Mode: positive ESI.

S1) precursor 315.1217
50.0018 2
84.9597 13
91.0945 2
94.8862 2
105.0334 21 C7H5O+
146.1417 2
147.9294 2
149.0596 100 C9H9O2+
150.0636 5
194.9110 12
212.9227 17
222.9052 5
224.9215 14
240.9200 3
250.9013 19
268.9117 28
Call: Diethylene glycol dibenzoate, O=C(OCCOCCOC(=O)c1ccccc1)c1ccccc1 or a close isomer (C18H18O5, [M+H]+). Likely class: Benzene and substituted derivatives. Observed at 7.2 min.
Structure candidates for C18H18O5 [M+H]+, most likely first: 42% Diethylene glycol dibenzoate, O=C(OCCOCCOC(=O)c1ccccc1)c1ccccc1; 58% none of these

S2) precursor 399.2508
55.0548 30 C4H7+
57.0704 75 C4H9+
59.0496 7 C3H7O+
71.0857 2
83.0857 35 C6H11+
98.9842 17 H4O4P+
101.0962 45 C6H13O+
124.9998 8 C2H6O4P+
129.0546 2
143.0107 15 C2H8O5P+
184.0737 8
199.0730 100 C6H16O5P+
243.0984 4 C8H20O6P+
264.2684 6
299.1614 36 C12H28O6P+
399.2503 7 C18H40O7P+ (precursor)
Call: The ion is C18H40O7P+. Observed at 7.9 min.

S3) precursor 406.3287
90.9766 8
184.0732 2
283.2620 7 C18H35O2+
360.3233 87 C22H43NNaO+ (CH2O2 lost)
361.3264 12
406.3291 100 C23H45NNaO3+ (precursor)
Call: Likely formula C23H45NO3 ([M+Na]+, ion C23H45NNaO3+). This ion alone may not settle the call. Observed at 9.5 min.

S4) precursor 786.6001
60.0812 2
86.0964 9 C5H12N+
89.0596 11
99.1322 2
117.0825 3
125.0000 4 C2H6O4P+
133.0859 3
184.0733 100 C5H15NO4P+
244.2410 2
311.2936 49 C20H39O2+
312.2973 3
385.9297 3
541.6143 2
621.7241 3
Call: [M+H]+ of PC 36:2, C44H84NO8P (rule-based lipid annotation). Observed at 9.9 min.

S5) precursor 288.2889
67.0533 4 C5H7+
77.0197 4
88.0758 20 C4H10NO+
106.0863 21 C4H12NO2+
213.7671 5
228.8968 5
288.2893 100 C17H38NO2+ (precursor)
Call: The ion is C17H38NO2+. Observed at 11.7 min.
Structure candidates for C17H34O2 [M+NH4]+, most likely first: 30% Methyl hexadecanoate, CCCCCCCCCCCCCCCC(=O)OC; 9% FA 17:0, CCCCCCCCCCCCCCCCC(=O)O; 61% none of these

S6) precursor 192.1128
54.0167 3
59.0609 5 C2H7N2+
68.0498 5 C4H6N+
77.0648 4
83.0604 6 C4H7N2+
109.0762 8 C6H9N2+ (C4H5NO lost)
110.0713 7 C5H8N3+ (C5H6O lost)
123.0923 4 C7H11N2+ (C3H3NO lost)
124.0772 4
124.0868 8 C6H10N3+ (C4H4O lost)
125.0832 4
133.0760 10 C8H9N2+ (C2H5NO lost)
135.0912 6 C8H11N2+ (C2H3NO lost)
148.0863 4 C8H10N3+ (C2H4O lost)
149.0821 7
149.1071 5 C9H13N2+ (HNCO lost)
150.0777 5 C8H10N2O+•
150.1024 47 C8H12N3+ (C2H2O lost)
151.0861 17 C8H11N2O+ (C2H3N lost)
151.0982 17 C9H13NO+•
151.1100 23 C8H13N3+•
151.1222 9
152.0818 7 C7H10N3O+ (C3H4 lost)
152.0938 7 C8H12N2O+•
164.1184 6 C9H14N3+ (CO lost)
174.1023 8 C10H12N3+ (H2O lost)
175.0861 7 C10H11N2O+ (NH3 lost)
192.1121 100 C10H14N3O+ (precursor)
Call: The ion is C10H14N3O+. Observed at 12.7 min.

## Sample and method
Organism: Homo sapiens
Acquired on: Q Exactive
Study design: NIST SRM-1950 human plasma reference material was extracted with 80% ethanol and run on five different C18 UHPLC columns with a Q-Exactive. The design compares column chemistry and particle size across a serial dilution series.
Material: serum (NIST SRM 1950)
Extract: 80% ethanol
Dose: dilution factor 625
Method: Luna 1.6 um C18 PS
Study: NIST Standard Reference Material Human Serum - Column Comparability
Tags: GNPS, NIST, Serum, Chromatography
Repository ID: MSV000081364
